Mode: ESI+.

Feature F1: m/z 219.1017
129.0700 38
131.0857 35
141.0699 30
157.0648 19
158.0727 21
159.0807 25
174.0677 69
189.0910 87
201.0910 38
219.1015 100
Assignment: The ion is C13H15O3+. (p = 1.00). CE 27.5.
Fragment ions: 129.0700 C10H9+ loss of C3H6O3; 131.0857 C10H11+ loss of C3H4O3; 141.0699 C11H9+ loss of C2H6O3; 157.0648 C11H9O+ loss of C2H6O2; 158.0727 C11H10O+•; 159.0807 C11H11O+ loss of C2H4O2; 174.0677 C11H10O2+•; 189.0910 C12H13O2+ loss of CH2O; 201.0910 C13H13O2+ loss of H2O; 219.1015 precursor

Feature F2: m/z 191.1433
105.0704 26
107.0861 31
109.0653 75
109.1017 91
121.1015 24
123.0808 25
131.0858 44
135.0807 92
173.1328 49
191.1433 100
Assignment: The ion is C13H19O+. (p = 1.00). CE 27.5.
Ranked candidates for C13H18O [M+H]+: 4-(2,6,6-trimethylcyclohex-2-en-1-ylidene)but-3-en-2-one, CC(=O)C=C=C1C(C)=CCCC1(C)C, p=0.23; 4-(6,6-dimethyl-2-bicyclo[3.1.1]hept-2-enyl)but-3-en-2-one, CC(=O)C=CC1=CCC2CC1C2(C)C, p=0.08; other, p=0.69
Fragment ions: 105.0704 C8H9+ loss of C5H10O; 107.0861 C8H11+ loss of C5H8O; 109.0653 C7H9O+ loss of C6H10; 109.1017 C8H13+ loss of C5H6O; 121.1015 C9H13+ loss of C4H6O; 123.0808 C8H11O+ loss of C5H8; 131.0858 C10H11+ loss of C3H8O; 135.0807 C9H11O+ loss of C4H8; 173.1328 C13H17+ loss of H2O; 191.1433 precursor

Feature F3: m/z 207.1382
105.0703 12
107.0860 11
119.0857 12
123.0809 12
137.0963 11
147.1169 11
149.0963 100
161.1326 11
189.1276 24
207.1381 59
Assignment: The ion is C13H19O2+. (p = 1.00). CE 27.5.
Fragment ions: 105.0703 C8H9+ loss of C5H10O2; 107.0860 C8H11+ loss of C5H8O2; 119.0857 C9H11+ loss of C4H8O2; 123.0809 C8H11O+ loss of C5H8O; 137.0963 C9H13O+ loss of C4H6O; 147.1169 C11H15+ loss of C2H4O2; 149.0963 C10H13O+ loss of C3H6O; 161.1326 C12H17+ loss of CH2O2; 189.1276 C13H17O+ loss of H2O; 207.1381 precursor

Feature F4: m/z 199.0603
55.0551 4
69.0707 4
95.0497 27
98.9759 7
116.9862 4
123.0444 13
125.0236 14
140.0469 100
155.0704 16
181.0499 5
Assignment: C9H10O5, seen as [M+H]+. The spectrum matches Syringic acid, COc1cc(C(=O)O)cc(OC)c1O (MSI level 2). Class: Benzenoids > Benzene and substituted derivatives. CE 27.5.
Fragment ions: 95.0497 C6H7O+ loss of C3H4O4; 123.0444 C7H7O2+ loss of C2H4O3; 125.0236 C6H5O3+ loss of C3H6O2; 140.0469 C7H8O3+•; 155.0704 C8H11O3+ loss of CO2; 181.0499 C9H9O4+ loss of H2O

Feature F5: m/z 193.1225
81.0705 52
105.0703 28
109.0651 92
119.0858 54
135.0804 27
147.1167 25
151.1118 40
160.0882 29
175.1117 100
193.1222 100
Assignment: The ion is C12H17O2+. (p = 1.00). CE 27.5.
Fragment ions: 81.0705 C6H9+ loss of C6H8O2; 105.0703 C8H9+ loss of C4H8O2; 109.0651 C7H9O+ loss of C5H8O; 119.0858 C9H11+ loss of C3H6O2; 135.0804 C9H11O+ loss of C3H6O; 147.1167 C11H15+ loss of CH2O2; 151.1118 C10H15O+ loss of C2H2O; 160.0882 C11H12O+•; 175.1117 C12H15O+ loss of H2O; 193.1222 precursor

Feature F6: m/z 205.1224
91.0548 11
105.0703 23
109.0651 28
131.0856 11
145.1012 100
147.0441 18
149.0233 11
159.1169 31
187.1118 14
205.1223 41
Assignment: The ion is C13H17O2+. (p = 1.00). CE 27.5.
Fragment ions: 91.0548 C7H7+ loss of C6H10O2; 105.0703 C8H9+ loss of C5H8O2; 109.0651 C7H9O+ loss of C6H8O; 131.0856 C10H11+ loss of C3H6O2; 145.1012 C11H13+ loss of C2H4O2; 147.0441 C9H7O2+ loss of C4H10; 159.1169 C12H15+ loss of CH2O2; 187.1118 C13H15O+ loss of H2O; 205.1223 precursor

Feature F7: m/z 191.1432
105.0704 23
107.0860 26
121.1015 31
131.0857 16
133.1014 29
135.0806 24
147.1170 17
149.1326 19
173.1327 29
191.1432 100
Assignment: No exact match. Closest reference: Dihydrojasmonic Acid, CCCCCC1C(=O)CCC1CC(=O)O ([M+H-2H2O]+ 177.1274), shifted by +14.0157 (+CH2). Ion formula C13H19O+. Likely change: one more CH2 (methylated form or homolog). Treat the relationship as a lead only. CE 27.5.
Fragment ions: 105.0704 C8H9+ loss of C5H10O; 107.0860 C8H11+ loss of C5H8O; 121.1015 C9H13+ loss of C4H6O; 131.0857 C10H11+ loss of C3H8O; 133.1014 C10H13+ loss of C3H6O; 135.0806 C9H11O+ loss of C4H8; 147.1170 C11H15+ loss of C2H4O; 149.1326 C11H17+ loss of C2H2O; 173.1327 C13H17+ loss of H2O; 191.1432 precursor

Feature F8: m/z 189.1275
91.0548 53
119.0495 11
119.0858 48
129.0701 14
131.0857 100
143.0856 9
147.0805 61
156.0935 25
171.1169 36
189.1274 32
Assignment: The ion is C13H17O+. (p = 1.00). CE 27.5.
Ranked candidates for C13H18O2 [M+H-H2O]+: CC(=O)C=C=C1C(C)=CC(O)CC1(C)C, p=0.07; C=C1C=CCC(C)(C)C1(O)C=CC(C)=O, p=0.05; other, p=0.88
Fragment ions: 91.0548 C7H7+ loss of C6H10O; 119.0495 C8H7O+ loss of C5H10; 119.0858 C9H11+ loss of C4H6O; 129.0701 C10H9+ loss of C3H8O; 131.0857 C10H11+ loss of C3H6O; 143.0856 C11H11+ loss of C2H6O; 147.0805 C10H11O+ loss of C3H6; 156.0935 C12H12+•; 171.1169 C13H15+ loss of H2O; 189.1274 precursor

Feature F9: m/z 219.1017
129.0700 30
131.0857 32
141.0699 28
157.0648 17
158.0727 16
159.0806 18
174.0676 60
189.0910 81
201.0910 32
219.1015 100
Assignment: The ion is C13H15O3+. (p = 1.00). CE 27.5.
Fragment ions: 129.0700 C10H9+ loss of C3H6O3; 131.0857 C10H11+ loss of C3H4O3; 141.0699 C11H9+ loss of C2H6O3; 157.0648 C11H9O+ loss of C2H6O2; 158.0727 C11H10O+•; 159.0806 C11H11O+ loss of C2H4O2; 174.0676 C11H10O2+•; 189.0910 C12H13O2+ loss of CH2O; 201.0910 C13H13O2+ loss of H2O; 219.1015 precursor

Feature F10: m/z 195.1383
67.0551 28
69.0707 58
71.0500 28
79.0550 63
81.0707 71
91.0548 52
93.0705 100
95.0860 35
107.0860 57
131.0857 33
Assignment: The ion is C12H19O2+. (p = 1.00). CE 27.5.
Fragment ions: 67.0551 C5H7+ loss of C7H12O2; 69.0707 C5H9+ loss of C7H10O2; 71.0500 C4H7O+ loss of C8H12O; 79.0550 C6H7+ loss of C6H12O2; 81.0707 C6H9+ loss of C6H10O2; 91.0548 C7H7+ loss of C5H12O2; 93.0705 C7H9+ loss of C5H10O2; 95.0860 C7H11+ loss of C5H8O2; 107.0860 C8H11+ loss of C4H8O2; 131.0857 C10H11+ loss of C2H8O2

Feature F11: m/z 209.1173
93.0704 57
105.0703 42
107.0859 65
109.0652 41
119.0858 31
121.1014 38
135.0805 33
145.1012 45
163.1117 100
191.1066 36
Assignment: The ion is C12H17O3+. (p = 1.00). CE 27.5.
Fragment ions: 93.0704 C7H9+ loss of C5H8O3; 105.0703 C8H9+ loss of C4H8O3; 107.0859 C8H11+ loss of C4H6O3; 109.0652 C7H9O+ loss of C5H8O2; 119.0858 C9H11+ loss of C3H6O3; 121.1014 C9H13+ loss of C3H4O3; 135.0805 C9H11O+ loss of C3H6O2; 145.1012 C11H13+ loss of CH2O2 + H2O; 163.1117 C11H15O+ loss of CH2O2; 191.1066 C12H15O2+ loss of H2O

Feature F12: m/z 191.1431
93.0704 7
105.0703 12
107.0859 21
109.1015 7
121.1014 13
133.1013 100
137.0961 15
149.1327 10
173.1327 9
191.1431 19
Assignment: The ion is C13H19O+. (p = 1.00). CE 27.5.
Ranked candidates: CC1=CC(=O)CC(C)(C)C1C=CC(C)O as [M+H-H2O]+, p=0.08; 4-(2,6,6-Trimethylcyclohexa-1,3-dienyl)but-3-en-2-one, CC(=O)C=CC1=C(C)C=CCC1(C)C as [M+H]+, p=0.05; CC(=O)C=CC1C(C)=CCC(O)C1(C)C as [M+H-H2O]+, p=0.04; Megastigmatrienone, C=CC=CC1C(C)=CC(=O)CC1(C)C as [M+H]+, p=0.03; other, p=0.80
Fragment ions: 93.0704 C7H9+ loss of C6H10O; 105.0703 C8H9+ loss of C5H10O; 107.0859 C8H11+ loss of C5H8O; 109.1015 C8H13+ loss of C5H6O; 121.1014 C9H13+ loss of C4H6O; 133.1013 C10H13+ loss of C3H6O; 137.0961 C9H13O+ loss of C4H6; 149.1327 C11H17+ loss of C2H2O; 173.1327 C13H17+ loss of H2O; 191.1431 precursor

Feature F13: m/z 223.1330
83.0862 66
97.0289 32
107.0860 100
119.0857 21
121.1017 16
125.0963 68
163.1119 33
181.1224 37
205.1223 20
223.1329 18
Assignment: The ion is C13H19O3+. (p = 1.00). CE 27.5.
Fragment ions: 83.0862 C6H11+ loss of C7H8O3; 97.0289 C5H5O2+ loss of C8H14O; 107.0860 C8H11+ loss of C5H8O3; 119.0857 C9H11+ loss of C4H8O3; 121.1017 C9H13+ loss of C4H6O3; 125.0963 C8H13O+ loss of C5H6O2; 163.1119 C11H15O+ loss of C2H4O2; 181.1224 C11H17O2+ loss of C2H2O; 205.1223 C13H17O2+ loss of H2O; 223.1329 precursor

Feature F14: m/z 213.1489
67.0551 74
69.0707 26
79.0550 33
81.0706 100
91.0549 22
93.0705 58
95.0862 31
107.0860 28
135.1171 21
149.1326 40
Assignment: The ion is C12H21O3+. (p = 1.00). CE 27.5.
Ranked candidates for C12H22O4 [M+H-H2O]+: Dodecanedioic acid, O=C(O)CCCCCCCCCCC(=O)O, p=0.13; other, p=0.87
Fragment ions: 67.0551 C5H7+ loss of C7H14O3; 69.0707 C5H9+ loss of C7H12O3; 79.0550 C6H7+ loss of C6H14O3; 81.0706 C6H9+ loss of C6H12O3; 91.0549 C7H7+ loss of C5H14O3; 93.0705 C7H9+ loss of C5H12O3; 95.0862 C7H11+ loss of C5H10O3; 107.0860 C8H11+ loss of C4H10O3; 135.1171 C10H15+ loss of C2H6O3; 149.1326 C11H17+ loss of CH2O2 + H2O

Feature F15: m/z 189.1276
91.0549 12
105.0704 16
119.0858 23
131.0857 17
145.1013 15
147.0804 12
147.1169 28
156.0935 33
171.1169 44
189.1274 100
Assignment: The ion is C13H17O+. (p = 1.00). CE 27.5.
Fragment ions: 91.0549 C7H7+ loss of C6H10O; 105.0704 C8H9+ loss of C5H8O; 119.0858 C9H11+ loss of C4H6O; 131.0857 C10H11+ loss of C3H6O; 145.1013 C11H13+ loss of C2H4O; 147.0804 C10H11O+ loss of C3H6; 147.1169 C11H15+ loss of C2H2O; 156.0935 C12H12+•; 171.1169 C13H15+ loss of H2O; 189.1274 precursor

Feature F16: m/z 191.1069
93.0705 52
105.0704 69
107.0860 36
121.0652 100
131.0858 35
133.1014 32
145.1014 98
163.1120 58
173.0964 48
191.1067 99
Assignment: The ion is C12H15O2+. (p = 1.00). CE 27.5.
Fragment ions: 93.0705 C7H9+ loss of C5H6O2; 105.0704 C8H9+ loss of C4H6O2; 107.0860 C8H11+ loss of C4H4O2; 121.0652 C8H9O+ loss of C4H6O; 131.0858 C10H11+ loss of C2H4O2; 133.1014 C10H13+ loss of C2H2O2; 145.1014 C11H13+ loss of CH2O2; 163.1120 C11H15O+ loss of CO; 173.0964 C12H13O+ loss of H2O; 191.1067 precursor

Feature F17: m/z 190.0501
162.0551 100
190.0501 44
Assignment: C10H8NO3+; most likely C10H7NO3 as [M+H]+. No structure assigned. Class: Quinolines and derivatives. (p = 0.99). CE 27.5.
Ranked candidates for C10H7NO3 [M+H]+: Kynurenic acid, O=C(O)c1cc(=O)c2ccccc2[nH]1, p=0.30; 8-hydroxy-2-quinolinecarboxylic acid, O=C(O)c1ccc2cccc(O)c2n1, p=0.06; other, p=0.64
Fragment ions: 162.0551 C9H8NO2+ loss of CO; 190.0501 precursor

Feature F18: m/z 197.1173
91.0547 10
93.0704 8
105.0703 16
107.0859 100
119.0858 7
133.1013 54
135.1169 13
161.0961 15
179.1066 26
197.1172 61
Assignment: C11H16O3, [M+H]+: Loliolide or an isomer (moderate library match). CC1(C)CC(O)CC2(C)OC(=O)C=C12. Class: Organoheterocyclic compounds / Benzofurans. CE 27.5.
Fragment ions: 91.0547 C7H7+ loss of C4H10O3; 93.0704 C7H9+ loss of C4H8O3; 105.0703 C8H9+ loss of C3H8O3; 107.0859 C8H11+ loss of C3H6O3; 119.0858 C9H11+ loss of C2H6O3; 133.1013 C10H13+ loss of CH2O2 + H2O; 135.1169 C10H15+ loss of CH2O3; 161.0961 C11H13O+ loss of 2 H2O; 179.1066 C11H15O2+ loss of H2O; 197.1172 precursor

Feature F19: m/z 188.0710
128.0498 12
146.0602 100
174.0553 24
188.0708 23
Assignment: The ion is C11H10NO2+. (p = 1.00). CE 27.5.
Fragment ions: 128.0498 C9H6N+ loss of C2H4O2; 146.0602 C9H8NO+ loss of C2H2O; 174.0553 C10H8NO2+ loss of CH2; 188.0708 precursor

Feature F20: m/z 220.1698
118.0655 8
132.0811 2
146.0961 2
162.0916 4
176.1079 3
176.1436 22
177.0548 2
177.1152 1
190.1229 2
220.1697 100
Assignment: C14H22NO+; most likely C14H21NO as [M+H]+. No structure assigned. (p = 0.98). CE 27.5.
Ranked candidates for C14H21NO [M+H]+: 4-(4-butylphenyl)morpholine, CCCCc1ccc(N2CCOCC2)cc1, p=0.14; 4-[4-(2-methylpropyl)phenyl]morpholine, CC(C)Cc1ccc(N2CCOCC2)cc1, p=0.05; 4-[3-(2-methylpropyl)phenyl]morpholine, CC(C)Cc1cccc(N2CCOCC2)c1, p=0.04; other, p=0.77
Fragment ions: 118.0655 C8H8N+ loss of C6H14O; 132.0811 C9H10N+ loss of C5H12O; 146.0961 C10H12N+ loss of C4H10O; 162.0916 C10H12NO+ loss of C4H10; 176.1079 C11H14NO+ loss of C3H8; 176.1436 C12H18N+ loss of C2H4O; 190.1229 C12H16NO+ loss of C2H6; 220.1697 precursor

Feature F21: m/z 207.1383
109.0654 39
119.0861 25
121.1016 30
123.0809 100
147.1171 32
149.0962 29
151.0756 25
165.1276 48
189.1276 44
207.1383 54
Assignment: The ion is C13H19O2+. (p = 1.00). CE 27.5.
Ranked candidates for C13H18O2 [M+H]+: 4-Oxo-b-ionone, CC(=O)C=CC1=C(C)C(=O)CCC1(C)C, p=0.07; 3,5,5-trimethyl-4-[(E)-3-oxobut-1-enyl]cyclohex-2-en-1-one, CC(=O)C=CC1C(C)=CC(=O)CC1(C)C, p=0.05; CC1=CCC2(O1)C(C)=CC(=O)CC2(C)C, p=0.05; other, p=0.83
Fragment ions: 109.0654 C7H9O+ loss of C6H10O; 119.0861 C9H11+ loss of C4H8O2; 121.1016 C9H13+ loss of C4H6O2; 123.0809 C8H11O+ loss of C5H8O; 147.1171 C11H15+ loss of C2H4O2; 149.0962 C10H13O+ loss of C3H6O; 151.0756 C9H11O2+ loss of C4H8; 165.1276 C11H17O+ loss of C2H2O; 189.1276 C13H17O+ loss of H2O; 207.1383 precursor

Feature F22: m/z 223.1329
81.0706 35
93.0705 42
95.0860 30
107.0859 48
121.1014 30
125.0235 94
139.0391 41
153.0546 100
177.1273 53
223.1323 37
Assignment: C13H19O3+; most likely C13H18O3 as [M+H]+. No structure assigned. (p = 0.82). CE 27.5.
Ranked candidates for C13H18O3 [M+H]+: CCCCCCCC=CC1=CC(=O)OC1=O (in silico), p=0.13; 3-[(5E)-6-methylocta-1,5-dienyl]oxolane-2,5-dione, CCC(C)=CCCC=CC1CC(=O)OC1=O, p=0.04; other, p=0.83
Fragment ions: 81.0706 C6H9+ loss of C7H10O3; 93.0705 C7H9+ loss of C6H10O3; 95.0860 C7H11+ loss of C6H8O3; 107.0859 C8H11+ loss of C5H8O3; 121.1014 C9H13+ loss of C4H6O3; 125.0235 C6H5O3+ loss of C7H14; 139.0391 C7H7O3+ loss of C6H12; 153.0546 C8H9O3+ loss of C5H10; 177.1273 C12H17O+ loss of CH2O2; 223.1323 precursor

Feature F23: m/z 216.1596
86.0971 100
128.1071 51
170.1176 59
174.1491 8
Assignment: [M+H]+ of C11H21NO3: Ethyl 3-(N-butylacetamido)propionate, CCCCN(CCC(=O)OCC)C(C)=O. Class: Carboxylic acids and derivatives. (p = 0.96). CE 27.5.
Ranked candidates for C11H21NO3 [M+H]+: Ethyl 3-(N-butylacetamido)propionate, CCCCN(CCC(=O)OCC)C(C)=O, p=0.96; other, p=0.04
Fragment ions: 86.0971 C5H12N+ loss of C6H10O3; 128.1071 C7H14NO+ loss of C4H8O2; 170.1176 C9H16NO2+ loss of C2H6O; 174.1491 C9H20NO2+ loss of C2H2O

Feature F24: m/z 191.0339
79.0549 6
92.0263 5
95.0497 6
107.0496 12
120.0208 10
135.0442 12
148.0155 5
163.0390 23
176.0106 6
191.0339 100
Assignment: The ion is C10H7O4+. (p = 1.00). CE 27.5.
Fragment ions: 92.0263 C6H4O+•; 107.0496 C7H7O+ loss of C3O3; 120.0208 C7H4O2+•; 135.0442 C8H7O2+ loss of C2O2; 163.0390 C9H7O3+ loss of CO; 191.0339 precursor

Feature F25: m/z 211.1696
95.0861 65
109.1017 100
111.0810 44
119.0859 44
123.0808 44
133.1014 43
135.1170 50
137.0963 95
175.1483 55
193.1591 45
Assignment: The ion is C13H23O2+. (p = 1.00). CE 27.5.
Fragment ions: 95.0861 C7H11+ loss of C6H12O2; 109.1017 C8H13+ loss of C5H10O2; 111.0810 C7H11O+ loss of C6H12O; 123.0808 C8H11O+ loss of C5H12O; 133.1014 C10H13+ loss of C3H10O2; 135.1170 C10H15+ loss of C3H8O2; 137.0963 C9H13O+ loss of C4H10O; 175.1483 C13H19+ loss of 2 H2O; 193.1591 C13H21O+ loss of H2O

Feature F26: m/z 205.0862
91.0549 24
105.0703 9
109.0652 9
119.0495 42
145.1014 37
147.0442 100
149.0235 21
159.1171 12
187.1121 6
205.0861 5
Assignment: The ion is C12H13O3+. Class: Cinnamic acids and derivatives. (p = 1.00). CE 27.5.
Ranked candidates: 3-hydroxypropyl 3-(4-hydroxyphenyl)prop-2-enoate, O=C(C=Cc1ccc(O)cc1)OCCCO as [M+H-H2O]+, p=0.24; prop-2-enyl 3-(4-hydroxyphenyl)prop-2-enoate, C=CCOC(=O)C=Cc1ccc(O)cc1 as [M+H]+, p=0.14; other, p=0.62
Fragment ions: 91.0549 C7H7+ loss of C5H6O3; 105.0703 C8H9+ loss of C4H4O3; 109.0652 C7H9O+ loss of C5H4O2; 119.0495 C8H7O+ loss of C4H6O2; 147.0442 C9H7O2+ loss of C3H6O; 149.0235 C8H5O3+ loss of C4H8; 205.0861 precursor

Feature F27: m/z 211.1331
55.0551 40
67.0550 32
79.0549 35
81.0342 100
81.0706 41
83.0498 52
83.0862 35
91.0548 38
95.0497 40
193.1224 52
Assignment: The ion is C12H19O3+. (p = 1.00). CE 27.5.
Ranked candidates for C12H18O3 [M+H]+: 2-furan-octanoic acid, O=C(O)CCCCCCCc1ccco1, p=0.47; other, p=0.53
Fragment ions: 55.0551 C4H7+ loss of C8H12O3; 67.0550 C5H7+ loss of C7H12O3; 79.0549 C6H7+ loss of C6H12O3; 81.0342 C5H5O+ loss of C7H14O2; 81.0706 C6H9+ loss of C6H10O3; 83.0498 C5H7O+ loss of C7H12O2; 83.0862 C6H11+ loss of C6H8O3; 91.0548 C7H7+ loss of C5H12O3; 95.0497 C6H7O+ loss of C6H12O2; 193.1224 C12H17O2+ loss of H2O

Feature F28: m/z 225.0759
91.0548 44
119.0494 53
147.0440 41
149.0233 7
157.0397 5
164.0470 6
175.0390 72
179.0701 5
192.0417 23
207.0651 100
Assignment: Neutral formula C11H12O5 ([M+H]+); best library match Sinapic acid, SMILES C(=CC(=O)O)c1cc(OC)c(O)c(OC)c1. Belongs to Cinnamic acids and derivatives. CE 27.5.
Fragment ions: 91.0548 C7H7+ benzyl/tropylium; 119.0494 C8H7O+ loss of C3H6O4; 147.0440 C9H7O2+ coumaroyl acylium; 149.0233 C8H5O3+ loss of C3H8O2; 175.0390 C10H7O3+ loss of CH6O2; 179.0701 C10H11O3+ loss of CH2O2; 192.0417 C10H8O4+•; 207.0651 C11H11O4+ loss of H2O

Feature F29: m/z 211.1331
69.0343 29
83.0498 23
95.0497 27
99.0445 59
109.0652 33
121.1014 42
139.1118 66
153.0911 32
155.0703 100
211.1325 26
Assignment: The ion is C12H19O3+. (p = 1.00). CE 27.5.
Fragment ions: 69.0343 C4H5O+ loss of C8H14O2; 83.0498 C5H7O+ loss of C7H12O2; 95.0497 C6H7O+ loss of C6H12O2; 99.0445 C5H7O2+ loss of C7H12O; 109.0652 C7H9O+ loss of C5H10O2; 121.1014 C9H13+ loss of C3H6O3; 139.1118 C9H15O+ loss of C3H4O2; 153.0911 C9H13O2+ loss of C3H6O; 155.0703 C8H11O3+ loss of C4H8; 211.1325 precursor

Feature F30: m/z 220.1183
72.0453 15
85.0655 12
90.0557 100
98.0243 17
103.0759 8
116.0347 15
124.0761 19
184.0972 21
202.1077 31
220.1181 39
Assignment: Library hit: pantothenic acid; C9H17NO5; [M+H]+; O=C(O)CCNC(=O)C(O)C(C)(C)CO. Belongs to Organic oxygen compounds / Organooxygen compounds. CE 27.5.
Fragment ions: 72.0453 C3H6NO+ loss of C6H12O4; 85.0655 C5H9O+ loss of C4H9NO4; 90.0557 C3H8NO2+ loss of C6H10O3; 98.0243 C4H4NO2+ loss of C5H14O3; 103.0759 C5H11O2+ loss of C4H7NO3; 116.0347 C4H6NO3+ loss of C5H12O2; 124.0761 C7H10NO+ loss of C2H8O4; 184.0972 C9H14NO3+ loss of 2 H2O; 202.1077 C9H16NO4+ loss of H2O; 220.1181 precursor

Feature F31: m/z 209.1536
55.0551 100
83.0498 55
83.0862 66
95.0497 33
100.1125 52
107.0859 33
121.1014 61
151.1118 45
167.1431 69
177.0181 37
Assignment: The ion is C13H21O2+. (p = 1.00). CE 27.5.
Fragment ions: 55.0551 C4H7+ loss of C9H14O2; 83.0498 C5H7O+ loss of C8H14O; 83.0862 C6H11+ loss of C7H10O2; 95.0497 C6H7O+ loss of C7H14O; 107.0859 C8H11+ loss of C5H10O2; 121.1014 C9H13+ loss of C4H8O2; 151.1118 C10H15O+ loss of C3H6O; 167.1431 C11H19O+ loss of C2H2O

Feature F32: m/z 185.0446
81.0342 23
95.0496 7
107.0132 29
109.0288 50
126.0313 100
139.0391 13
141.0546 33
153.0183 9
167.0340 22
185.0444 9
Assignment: [M+H]+, C8H8O5, COc1c(O)cc(C(=O)O)cc1O, 4-O-methylgallic acid [level 2]. Class: Benzenoids / Benzene and substituted derivatives. CE 27.5.
Fragment ions: 81.0342 C5H5O+ loss of C3H4O4; 95.0496 C6H7O+ loss of C2H2O4; 109.0288 C6H5O2+ loss of C2H4O3; 126.0313 C6H6O3+•; 139.0391 C7H7O3+ loss of CH2O2; 141.0546 C7H9O3+ loss of CO2; 153.0183 C7H5O4+ loss of CH4O; 167.0340 C8H7O4+ loss of H2O; 185.0444 precursor

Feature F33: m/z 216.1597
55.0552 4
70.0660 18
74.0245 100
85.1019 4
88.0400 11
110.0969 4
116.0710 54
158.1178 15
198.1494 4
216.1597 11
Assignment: C11H22NO3+; most likely C11H21NO3 as [M+H]+. No structure assigned. Class: Carboxylic acids and derivatives. (p = 0.95). CE 27.5.
Ranked candidates for C11H21NO3 [M+H]+: CC(=O)CC(C)NC(CC(C)C)C(=O)O, p=0.16; other, p=0.84
Fragment ions: 70.0660 C4H8N+ loss of C7H14O3; 74.0245 C2H4NO2+ loss of C9H18O; 85.1019 C6H13+ loss of C5H9NO3; 88.0400 C3H6NO2+ loss of C8H16O; 110.0969 C7H12N+ loss of C4H10O3; 116.0710 C5H10NO2+ loss of C6H12O; 158.1178 C8H16NO2+ loss of C3H6O; 216.1597 precursor

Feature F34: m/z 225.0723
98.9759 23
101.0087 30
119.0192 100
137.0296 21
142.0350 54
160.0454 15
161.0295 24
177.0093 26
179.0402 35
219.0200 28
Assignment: Unknown. CE 27.5.

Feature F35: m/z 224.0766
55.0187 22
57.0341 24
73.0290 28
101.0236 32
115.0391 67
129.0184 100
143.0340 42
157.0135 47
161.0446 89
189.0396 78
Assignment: C7H14NO7+; most likely C7H10O7 as [M+NH4]+. No structure assigned. (p = 0.99). CE 27.5.
Fragment ions: 55.0187 C3H3O+ loss of C4H11NO6; 57.0341 C3H5O+ loss of C4H9NO6; 73.0290 C3H5O2+ loss of C4H9NO5; 101.0236 C4H5O3+ loss of C3H9NO4; 115.0391 C5H7O3+ loss of C2H7NO4; 129.0184 C5H5O4+ loss of C2H9NO3; 143.0340 C6H7O4+ loss of CH7NO3; 157.0135 C6H5O5+ loss of CH9NO2; 161.0446 C6H9O5+ loss of CH5NO2; 189.0396 C7H9O6+ loss of H2O + NH3

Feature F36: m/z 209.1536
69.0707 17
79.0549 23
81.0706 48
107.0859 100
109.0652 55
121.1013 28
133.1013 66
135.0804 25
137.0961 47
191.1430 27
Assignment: The ion is C13H21O2+. (p = 1.00). CE 27.5.
Fragment ions: 69.0707 C5H9+ loss of C8H12O2; 79.0549 C6H7+ loss of C7H14O2; 81.0706 C6H9+ loss of C7H12O2; 107.0859 C8H11+ loss of C5H10O2; 109.0652 C7H9O+ loss of C6H12O; 121.1013 C9H13+ loss of C4H8O2; 133.1013 C10H13+ loss of C3H8O2; 135.0804 C9H11O+ loss of C4H10O; 137.0961 C9H13O+ loss of C4H8O; 191.1430 C13H19O+ loss of H2O

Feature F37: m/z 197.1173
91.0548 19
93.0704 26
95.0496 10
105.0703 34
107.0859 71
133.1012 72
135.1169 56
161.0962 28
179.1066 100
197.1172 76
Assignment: C11H16O3, seen as [M+H]+. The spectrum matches Loliolide, CC1(C)CC(O)CC2(C)OC(=O)C=C12 (MSI level 2). (Benzofurans). CE 27.5.
Fragment ions: 91.0548 C7H7+ loss of C4H10O3; 93.0704 C7H9+ loss of C4H8O3; 95.0496 C6H7O+ loss of C5H10O2; 105.0703 C8H9+ loss of C3H8O3; 107.0859 C8H11+ loss of C3H6O3; 133.1012 C10H13+ loss of CH2O2 + H2O; 135.1169 C10H15+ loss of CH2O3; 161.0962 C11H13O+ loss of 2 H2O; 179.1066 C11H15O2+ loss of H2O; 197.1172 precursor

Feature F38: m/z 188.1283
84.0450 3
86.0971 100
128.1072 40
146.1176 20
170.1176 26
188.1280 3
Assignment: C9H18NO3+; most likely C9H17NO3 as [M+H]+. No structure assigned. Class: Carboxylic acids and derivatives. (p = 0.98). CE 27.5.
Fragment ions: 86.0971 C5H12N+ loss of C4H6O3; 128.1072 C7H14NO+ loss of C2H4O2; 146.1176 C7H16NO2+ loss of C2H2O; 170.1176 C9H16NO2+ loss of H2O; 188.1280 precursor

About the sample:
Species named by the depositors: Bergenia purpurascens
Acquired on: Q Exactive
Dataset: Reference metabolome of Bergenia purpurascens, several tissues, redundant spectra removed
